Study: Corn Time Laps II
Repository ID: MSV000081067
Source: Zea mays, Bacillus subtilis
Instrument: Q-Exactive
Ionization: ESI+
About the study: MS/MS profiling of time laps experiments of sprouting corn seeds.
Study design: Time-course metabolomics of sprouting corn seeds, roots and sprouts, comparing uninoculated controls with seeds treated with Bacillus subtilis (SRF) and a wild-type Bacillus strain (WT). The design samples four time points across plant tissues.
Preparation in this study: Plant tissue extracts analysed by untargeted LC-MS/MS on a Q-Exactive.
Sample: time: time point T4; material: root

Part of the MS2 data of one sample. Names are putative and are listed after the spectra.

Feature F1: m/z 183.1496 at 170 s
Minor [up to 8%] | 131.974 141.959 159.969
Moderate [8 to 33%] | 85.065 [C5H9O+ loss of C5H10N2] 100.076 [C5H10NO+ loss of C5H9N] 113.964 183.149 [C10H19N2O+ precursor]
Major [over 33%] | 156.139 [C9H18NO+ loss of HCN]
Feature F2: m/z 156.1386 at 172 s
Minor [up to 8%] | 113.964 119.956 123.945
Moderate [8 to 33%] | 130.063
Major [over 33%] | 85.065 [C5H9O+ loss of C4H9N]
Feature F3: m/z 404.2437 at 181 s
Minor [up to 8%] | 84.081 [C5H10N+] 107.049 209.117 [C12H17O3+ loss of C11H17NO2] 386.235
Moderate [8 to 33%] | 102.091 [C5H12NO+] 135.080 [C9H11O+] 173.096 [C12H13O+]
Major [over 33%] | 404.243 [C23H34NO5+ precursor]
Feature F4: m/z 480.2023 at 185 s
Minor [up to 8%] | 119.049 131.049 135.044 147.044 [C9H7O2+] 149.060 161.060 [C10H9O2+] 196.906 314.139 [C18H20NO4+ loss of C9H10O3] 405.060 462.189 [C27H28NO6+ loss of H2O]
Moderate [8 to 33%] | 107.049 [C7H7O+] 145.028 [C9H5O2+] 175.039 [C10H7O3+] 192.065 [C10H10NO3+] 201.055 [C12H9O3+] 295.096 [C18H15O4+ loss of C9H15NO3] 307.096 [C19H15O4+ loss of C8H15NO3] 312.121 [C15H20O7+•] 325.105 432.182 [C26H26NO5+ loss of CH4O2]
Major [over 33%] | 121.065 [C8H9O+] 177.055 [C10H9O3+]
Feature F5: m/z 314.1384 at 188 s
Minor [up to 8%] | 93.070 [C7H9+] 117.033 [C8H5O+ loss of C10H15NO3]
Moderate [8 to 33%] | 121.065 [C8H9O+ loss of C10H11NO3] 145.028 [C9H5O2+ loss of C9H15NO2] 314.138 [C18H20NO4+ precursor]
Major [over 33%] | 177.055 [C10H9O3+ feruloyl acylium]
Feature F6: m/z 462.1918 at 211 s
Minor [up to 8%] | 79.974 175.039 [C10H7O3+] 177.054 [C10H9O3+] 217.064 [C16H9O+] 235.075 [C16H11O2+] 261.092 [C18H13O2+] 273.802
Moderate [8 to 33%] | 121.065 [C8H9O+] 201.055 [C12H9O3+] 257.060 263.070 [C17H11O3+ loss of C10H17NO3] 265.086 [C17H13O3+ loss of C10H15NO3] 267.101 [C17H15O3+ loss of C10H13NO3] 275.070 [C18H11O3+ loss of C9H17NO3] 277.086 [C18H13O3+ loss of C9H15NO3] 289.085 [C19H13O3+ loss of C8H15NO3] 325.106 [C19H17O5+ loss of C8H11NO] 462.192 [C27H28NO6+ precursor]
Major [over 33%] | 107.049 [C7H7O+] 295.096 [C18H15O4+ loss of C9H13NO2] 307.097 [C19H15O4+ loss of C8H13NO2] 432.180 [C26H26NO5+ loss of CH2O]
Feature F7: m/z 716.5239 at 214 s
Minor [up to 8%] | 94.109 97.101 103.959 123.117 [C9H15+] 128.829 239.237 [C16H31O+] 239.837 345.083 397.360 470.105 591.106 632.987
Moderate [8 to 33%] | 81.070 [C6H9+] 95.086 [C7H11+] 109.101 [C8H13+]
Major [over 33%] | 575.503 [C37H67O4+ loss of C2H8NO4P]
Feature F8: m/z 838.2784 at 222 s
Minor [up to 8%] | 127.039 [C6H7O3+] 515.157 [C26H27O11+]
Moderate [8 to 33%] | 109.028 [C6H5O2+] 145.028 [C9H5O2+] 303.086 [C16H15O6+]
Major [over 33%] | 177.055 [C10H9O3+]
Feature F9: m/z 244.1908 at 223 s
Minor [up to 8%] | 83.086 [C6H11+ loss of C7H15NO3] 95.086 [C7H11+ loss of C6H15NO3] 97.101 107.086 [C8H11+ loss of C5H15NO3] 121.102 [C9H13+ loss of C4H13NO3] 173.133 181.159 198.186 208.170
Moderate [8 to 33%] | 81.070 [C6H9+ loss of C7H17NO3] 163.148 [C12H19+ loss of CH7NO3] 180.175 [C12H22N+ loss of CH2O2 + H2O]
Major [over 33%] | 226.180 [C13H24NO2+ loss of H2O]
Feature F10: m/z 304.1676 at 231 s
Moderate [8 to 33%] | 287.141 [C14H24O4P+ loss of NH3]
Major [over 33%] | 175.016 [C6H8O4P+ loss of C8H19N] 231.078 [C10H16O4P+ loss of C4H11N]
Feature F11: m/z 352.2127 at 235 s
Minor [up to 8%] | 109.101 [C8H13+] 139.075 149.132 [C11H17+] 151.149
Moderate [8 to 33%] | 195.138 [C12H19O2+ loss of C7H11NO3] 334.201 [C19H28NO4+ loss of H2O] 352.212 [C19H30NO5+ precursor]
Major [over 33%] | 116.071 [C5H10NO2+] 306.206 [C18H28NO3+ loss of CH2O2]
Feature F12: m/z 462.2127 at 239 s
Minor [up to 8%] | 83.049 [C5H7O+] 85.028 [C4H5O2+] 91.039 107.085 [C8H11+] 111.044 [C6H7O2+] 165.055 [C9H9O3+] 311.112 [C15H19O7+ loss of C9H13NO]
Moderate [8 to 33%] | 129.054 [C6H9O3+] 133.065 [C9H9O+] 135.081 [C9H11O+] 147.065 [C6H11O4+] 149.060 [C9H9O2+]
Major [over 33%] | 119.086 [C9H11+]
Feature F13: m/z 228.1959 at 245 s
Minor [up to 8%] | 121.101 [C9H13+ loss of C4H13NO2] 179.852 228.197 [C13H26NO2+ precursor]
Moderate [8 to 33%] | 93.070 [C7H9+ loss of C6H17NO2] 97.065 [C6H9O+ loss of C7H17NO] 97.101 [C7H13+ loss of C6H13NO2] 119.086 [C9H11+ loss of C4H15NO2] 133.101 [C10H13+ loss of C3H13NO2] 151.148 [C11H19+ loss of C2H7NO2] 163.941 193.159 [C13H21O+ loss of H2O + NH3]
Major [over 33%] | 81.070 [C6H9+ loss of C7H17NO2] 83.086 [C6H11+ loss of C7H15NO2] 95.086 [C7H11+ loss of C6H15NO2] 109.101 [C8H13+ loss of C5H13NO2] 175.148 [C13H19+ loss of 2 H2O + NH3]
Feature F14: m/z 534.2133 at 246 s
Minor [up to 8%] | 81.975 121.065 [C8H9O+] 128.066 179.184 196.046 213.054 249.091 [C17H13O2+] 290.057 322.085 408.999 457.191 474.190
Moderate [8 to 33%] | 201.055 [C12H9O3+] 277.086 [C18H13O3+]
Major [over 33%] | 137.060 [C8H9O2+] 305.080 [C19H13O4+] 337.107 [C20H17O5+ loss of C10H15NO3]
Feature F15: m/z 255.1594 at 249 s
Minor [up to 8%] | 95.086 107.086 111.081 125.096 [C8H13O+ loss of C6H10O3] 135.081 137.096 [C9H13O+ loss of C5H10O3] 153.091 167.143 [C11H19O+ loss of C3H4O3] 175.148 191.143 [C13H19O+ loss of CH2O2 + H2O] 193.159
Moderate [8 to 33%] | 109.101 [C8H13+ loss of C6H10O4] 139.075 [C8H11O2+ loss of C6H12O2] 149.133 [C11H17+ loss of C3H6O4] 151.148 [C11H19+ loss of C3H4O4] 255.159 [C14H23O4+ precursor]
Major [over 33%] | 195.138 [C12H19O2+ loss of C2H4O2]
Feature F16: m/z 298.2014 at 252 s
Minor [up to 8%] | 76.039 109.101 [C8H13+ loss of C8H15NO4] 119.085 [C9H11+ loss of C7H17NO4] 126.991 137.096 [C9H13O+ loss of C7H15NO3] 148.159 162.117 164.107 [C10H14NO+ loss of C6H14O3] 178.123 [C11H16NO+ loss of C5H12O3] 183.786 199.833 224.129 [C12H18NO3+ loss of C4H10O] 280.189
Moderate [8 to 33%] | 136.112 [C9H14N+ loss of C7H14O4] 165.091 [C10H13O2+ loss of C6H15NO2] 183.102 [C10H15O3+ loss of C6H13NO] 298.201 [C16H28NO4+ precursor]
Major [over 33%] | 182.118 [C10H16NO2+ loss of C6H12O2] 238.180 [C14H24NO2+ loss of C2H4O2] 256.191 [C14H26NO3+ loss of C2H2O]
Feature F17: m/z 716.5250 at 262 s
Minor [up to 8%] | 83.086 85.101 93.070 97.101 135.117 137.133 263.238 306.281 575.413
Moderate [8 to 33%] | 81.070 [C6H9+] 95.086 [C7H11+] 109.101 [C8H13+] 123.117 [C9H15+]
Major [over 33%] | 575.504 [C37H67O4+ loss of C2H8NO4P]
Feature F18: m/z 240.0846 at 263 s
Minor [up to 8%] | 86.060 [C4H8NO+ loss of C5H7NaO4] 180.063 [C7H11NNaO3+ loss of C2H4O2]
Moderate [8 to 33%] | 158.081 [C7H12NO3+ loss of C2H3NaO2] 240.084 [C9H15NNaO5+ precursor]
Major [over 33%] | 87.044 [C4H7O2+ loss of C5H8NNaO3] 172.097 [C8H14NO3+ loss of CHNaO2]
Feature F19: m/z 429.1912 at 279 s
Minor [up to 8%] | 83.049 149.060 [C9H9O2+]
Moderate [8 to 33%] | 133.065 [C9H9O+] 135.081 [C9H11O+] 147.065 [C6H11O4+]
Major [over 33%] | 119.086 [C9H11+]
Feature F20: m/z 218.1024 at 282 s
Minor [up to 8%] | 116.071 130.086
Moderate [8 to 33%] | 86.060 [C4H8NO+ loss of C5H8O4] 172.097 [C8H14NO3+ loss of CH2O2]
Major [over 33%] | 87.044 [C4H7O2+ loss of C5H9NO3] 158.081 [C7H12NO3+ loss of C2H4O2]

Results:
F1 (183.1496): Ion C10H19N2O+, likely [M+H]+ of C10H18N2O; structure open. Confidence 0.94.
F2 (156.1386): Composition C9H18NO+; not identified further.
F3 (404.2437): Ion C23H34NO5+, likely [M+H]+ of C23H33NO5; structure open. Likely class: Benzene and substituted derivatives. Confidence 0.98.
Structure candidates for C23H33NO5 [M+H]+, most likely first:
- CN(C)CC(O)COc1ccc(C(C)(C)c2ccc(OCC(O)CO)cc2)cc1 (in silico), p=10%
- CCNCC(O)COc1ccc(C(C)(C)c2ccc(OCC(O)CO)cc2)cc1 (in silico), p=9%
- not listed, p=81%
F4 (480.2023): Ion C27H30NO7+, likely [M+H]+ of C27H29NO7; structure open.
Structure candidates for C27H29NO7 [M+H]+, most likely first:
- COc1cc(C=CC(=O)NCCc2ccc(O)cc2)ccc1OC(CO)C(O)c1ccc(O)cc1 (in silico), p=16%
- not listed, p=84%
F5 (314.1384): feruloyltyramine, C18H19NO4, [M+H]+, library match (level 2). SMILES COc1cc(C=CC(=O)NCCc2ccc(O)cc2)ccc1O
F6 (462.1918): Ion C27H28NO6+, likely [M+H]+ of C27H27NO6; structure open. Confidence 0.92.
Structure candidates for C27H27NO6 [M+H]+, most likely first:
- COc1cc(C=CC(=O)NCCc2ccc(O)cc2)cc2c1OC(c1ccc(O)cc1)C2CO (in silico), p=15%
- not listed, p=85%
F7 (716.5239): PE 34:2, C39H74NO8P, [M+H]+; phosphatidylethanolamine by its class-specific fragments. Sum composition; the individual chains are not resolved.
F8 (838.2784): [M+NH4]+ of C38H44O20: Smiglaside C (Not validated), COc1cc(C=CC(=O)OCC2OC(CO)(OC3OC(COC(C)=O)C(OC(C)=O)C(O)C3OC(C)=O)C(OC(=O)C=Cc3ccc(O)c(OC)c3)C2O)ccc1O, or an isomer much like it. Confidence 0.99.
Structure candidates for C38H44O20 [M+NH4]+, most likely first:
- Smiglaside C (Not validated), COc1cc(C=CC(=O)OCC2OC(CO)(OC3OC(COC(C)=O)C(OC(C)=O)C(O)C3OC(C)=O)C(OC(=O)C=Cc3ccc(O)c(OC)c3)C2O)ccc1O, p=35%
- COc1cc(C=CC(=O)OCC2OC(COC(C)=O)(OC3OC(COC(C)=O)C(O)C(O)C3O)C(OC(=O)C=Cc3ccc(O)c(OC)c3)C2OC(C)=O)ccc1O, p=3%
- not listed, p=62%
F9 (244.1908): Ion C13H26NO3+, likely [M+H]+ of C13H25NO3; structure open. Likely class: Fatty Acyls. Confidence 0.98.
Structure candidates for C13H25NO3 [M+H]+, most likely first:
- 13-amino-13-oxotridecanoic acid, NC(=O)CCCCCCCCCCCC(=O)O (in silico), p=21%
- not listed, p=79%
F10 (304.1676): Ion C14H27NO4P+, likely [M+NH4]+ of C14H23O4P; structure open. Confidence 0.97.
Structure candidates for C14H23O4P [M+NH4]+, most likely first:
- dibutyl phenyl phosphate, CCCCOP(=O)(OCCCC)Oc1ccccc1, p=10%
- (2,4-ditert-butylphenyl) dihydrogen phosphate, CC(C)(C)c1ccc(OP(=O)(O)O)c(C(C)(C)C)c1, p=9%
- (3,5-ditert-butylphenyl) dihydrogen phosphate, CC(C)(C)c1cc(OP(=O)(O)O)cc(C(C)(C)C)c1, p=5%
- not listed, p=76%
F11 (352.2127): Ion C19H30NO5+, likely [M+H]+ of C19H29NO5; structure open.
F12 (462.2127): Ion C24H32NO8+, likely [M+NH4]+ of C24H28O8; structure open. Confidence 0.98.
F13 (228.1959): Composition C13H26NO2+; not identified further. Confidence 1.00.
F14 (534.2133): Composition C30H32NO8+; not identified further. Confidence 0.95.
F15 (255.1594): Composition C14H23O4+; not identified further.
F16 (298.2014): Best ion formula, uncertain: C16H28NO4+.
F17 (716.5250): Level 3: PE 34:2 | C39H74NO8P | [M+H]+. Sum composition; the individual chains are not resolved.
F18 (240.0846): Ion C9H15NNaO5+, likely [M+Na]+ of C9H15NO5; structure open. This ion alone may not settle the call.
F19 (429.1912): Composition C24H29O7+; not identified further. Confidence 0.94.
F20 (218.1024): Ion C9H16NO5+, likely [M+H]+ of C9H15NO5; structure open. Likely class: Carboxylic acids and derivatives. Confidence 0.99.
Structure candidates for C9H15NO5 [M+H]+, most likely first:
- CC(=O)OCCN1CC(O)CC1C(=O)O (in silico), p=7%
- 2-[2-acetyloxyethyl(formyl)amino]ethyl acetate, CC(=O)OCCN(C=O)CCOC(C)=O, p=4%
- not listed, p=89%
